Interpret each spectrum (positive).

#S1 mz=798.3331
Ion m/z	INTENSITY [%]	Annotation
71.0499	6	C4H7O+
91.0548	8	C7H7+
95.0499	14	C6H7O+
103.0547	54	C8H7+
105.0702	14	C8H9+
131.0493	100	C9H7O+
133.0650	14	C9H9O+
143.0857	7	C11H11+
145.0650	6	C10H9O+
157.1009	7	C12H13+
161.0598	32	C10H9O2+
171.1168	7	C13H15+
183.0805	6	C13H11O+
185.0967	8	C13H13O+
197.0963	11	C14H13O+
199.1118	18	C14H15O+
213.0909	9	C14H13O2+
225.0912	17	C15H13O2+
241.0847	8
257.0807	15	C15H13O4+
259.0960	9
285.1127	7	C17H17O4+
301.1075	8	C17H17O5+
417.1552	7	C22H25O8+
463.1751	18	C27H27O7+
481.1835	11
579.2223	16	C32H35O10+
597.2333	15	C32H37O11+
Which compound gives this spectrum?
C41H52NO15+; most likely C41H48O15 as [M+NH4]+. No structure assigned. CE 27.5.

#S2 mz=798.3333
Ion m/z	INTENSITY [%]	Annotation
79.0548	5	C6H7+
91.0548	6	C7H7+
95.0497	11	C6H7O+
103.0548	56	C8H7+
105.0705	10	C8H9+
129.0704	5	C10H9+
131.0494	100	C9H7O+
131.0858	6	C10H11+
133.0650	10	C9H9O+
143.0857	7	C11H11+
159.0813	5	C11H11O+
161.0599	22	C10H9O2+
163.0754	6	C10H11O2+
169.1011	7	C13H13+
183.0806	5	C13H11O+
197.0965	8	C14H13O+
199.1118	12	C14H15O+
213.0912	6	C14H13O2+
225.0912	13	C15H13O2+
241.0852	6
243.1017	5	C15H15O3+
257.0807	12	C15H13O4+
259.0947	5
301.1067	7
463.1764	11	C27H27O7+
481.1866	8	C27H29O8+
579.2228	9	C32H35O10+
597.2330	7	C32H37O11+
Which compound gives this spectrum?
C41H52NO15+; most likely C41H48O15 as [M+NH4]+. No structure assigned. CE 27.5.

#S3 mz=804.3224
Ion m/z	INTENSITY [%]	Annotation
67.0551	7	C5H7+
79.0549	6	C6H7+
81.0343	6	C5H5O+
81.0706	5	C6H9+
91.0549	10	C7H7+
93.0705	6	C7H9+
95.0497	9	C6H7O+
103.0547	49	C8H7+
105.0340	21	C7H5O+
105.0704	13	C8H9+
117.0704	5	C9H9+
119.0860	7	C9H11+
129.0702	5	C10H9+
131.0494	100	C9H7O+
131.0858	7	C10H11+
133.0650	7	C9H9O+
143.0856	7	C11H11+
161.0600	12	C10H9O2+
169.1011	6	C13H13+
171.1169	5	C13H15+
197.0965	6	C14H13O+
199.1120	11	C14H15O+
225.0912	9	C15H13O2+
445.2951	22	C27H41O5+
463.1746	9
481.1855	5	C27H29O8+
611.2272	7	C36H35O9+
629.2361	5
Best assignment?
C43H50NO14+; most likely C43H46O14 as [M+NH4]+. No structure assigned. CE 27.5.

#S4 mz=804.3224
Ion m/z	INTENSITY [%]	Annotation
67.0551	7	C5H7+
79.0549	7	C6H7+
81.0343	6	C5H5O+
81.0707	6	C6H9+
91.0547	8	C7H7+
93.0705	7	C7H9+
95.0497	12	C6H7O+
103.0547	50	C8H7+
105.0340	24	C7H5O+
105.0704	9	C8H9+
131.0493	100	C9H7O+
131.0859	5	C10H11+
133.0652	6	C9H9O+
143.0858	7	C11H11+
145.1013	5	C11H13+
157.1017	5	C12H13+
161.0598	11	C10H9O2+
197.0964	6	C14H13O+
199.1119	10	C14H15O+
213.0907	5	C14H13O2+
225.0912	10	C15H13O2+
285.1114	5
445.2953	12	C27H41O5+
463.1767	11	C27H27O7+
481.1857	5	C27H29O8+
599.2307	5	C35H35O9+
611.2281	8	C36H35O9+
629.2371	7
What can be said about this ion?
C43H50NO14+; most likely C43H46O14 as [M+NH4]+. No structure assigned. CE 27.5.

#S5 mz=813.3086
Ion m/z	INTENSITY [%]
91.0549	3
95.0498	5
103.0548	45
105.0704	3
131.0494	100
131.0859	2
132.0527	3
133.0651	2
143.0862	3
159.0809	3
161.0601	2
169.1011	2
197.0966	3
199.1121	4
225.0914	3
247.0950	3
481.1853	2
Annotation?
Unknown. CE 27.5.

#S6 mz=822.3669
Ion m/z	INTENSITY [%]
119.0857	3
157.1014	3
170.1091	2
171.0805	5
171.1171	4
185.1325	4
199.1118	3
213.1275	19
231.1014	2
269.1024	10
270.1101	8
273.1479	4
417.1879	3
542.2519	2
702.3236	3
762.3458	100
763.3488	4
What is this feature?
Unknown. CE 27.5.

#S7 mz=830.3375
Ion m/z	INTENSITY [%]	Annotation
67.0551	4
79.0550	4	C6H7+
81.0341	3
91.0549	3
95.0498	5	C6H7O+
103.0548	50	C8H7+
105.0703	5	C8H9+
131.0493	100	C9H7O+
133.0652	4	C9H9O+
143.0856	3
161.0600	9	C10H9O2+
171.1169	3
185.0961	3
197.0965	4
199.1116	6	C14H15O+
225.0910	6	C15H13O2+
230.1541	7	C15H20NO+
257.0802	5
259.0970	3
285.1129	3
301.1066	4
403.1521	3
449.1591	3
463.1747	6
481.1855	5	C27H29O8+
611.2264	5
629.2363	8
647.2483	2
Annotation?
C45H52NO14+; most likely C45H48O14 as [M+NH4]+. No structure assigned. CE 27.5.
Structure candidates for C45H48O14 [M+NH4]+, most likely first: COC(=O)C1(O)OCC23C(OC(=O)C=Cc4ccccc4)CC(OC(=O)C=Cc4ccccc4)C4(C)COC(C42)C(O)C(C)(C24OC2(C)C2CC4OC4OC=CC42O)C13: 0.12; none of these: 0.88

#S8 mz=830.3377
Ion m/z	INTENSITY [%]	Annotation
67.0549	3
79.0549	3
91.0546	2
95.0498	5	C6H7O+
103.0547	46	C8H7+
105.0704	5	C8H9+
131.0493	100	C9H7O+
133.0648	5	C9H9O+
161.0599	11	C10H9O2+
171.1166	2
197.0969	5	C14H13O+
199.1120	8	C14H15O+
213.0911	3
225.0910	7	C15H13O2+
230.1542	4
241.0858	2
257.0800	5
259.0971	2
285.1133	3
301.1074	2
303.1230	2
433.1655	3
445.1643	2
449.1586	4
463.1752	7	C27H27O7+
481.1858	5	C27H29O8+
611.2294	8	C36H35O9+
629.2380	9	C36H37O10+
Identity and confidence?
C45H52NO14+; most likely C45H48O14 as [M+NH4]+. No structure assigned. CE 27.5.
Structure candidates for C45H48O14 [M+NH4]+, most likely first: COC(=O)C1(O)OCC23C(OC(=O)C=Cc4ccccc4)CC(OC(=O)C=Cc4ccccc4)C4(C)COC(C42)C(O)C(C)(C24OC2(C)C2CC4OC4OC=CC42O)C13: 0.12; none of these: 0.88

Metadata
Organism listed for the study: Melia azedarach
Instrument: Q Exactive
Study: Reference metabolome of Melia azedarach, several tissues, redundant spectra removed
